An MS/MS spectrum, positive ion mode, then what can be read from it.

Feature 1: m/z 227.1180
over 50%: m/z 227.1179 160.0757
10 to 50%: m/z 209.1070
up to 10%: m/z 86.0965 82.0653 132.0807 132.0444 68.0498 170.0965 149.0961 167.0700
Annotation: The ion is C14H15N2O+. Likely class: Indoles and derivatives. (p = 1.00). RT 161 s.
Assigned peaks: m/z 68.0498 C4H6N+ | m/z 82.0653 C5H8N+ | m/z 132.0444 C8H6NO+ | m/z 132.0807 C9H10N+ | m/z 160.0757 C10H10NO+ | m/z 170.0965 C12H12N+ | m/z 209.1070 C14H13N2+ | m/z 227.1179 C14H15N2O+ (precursor)

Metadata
Source given for the study: environmental samples
Instrument: Q Exactive
Method: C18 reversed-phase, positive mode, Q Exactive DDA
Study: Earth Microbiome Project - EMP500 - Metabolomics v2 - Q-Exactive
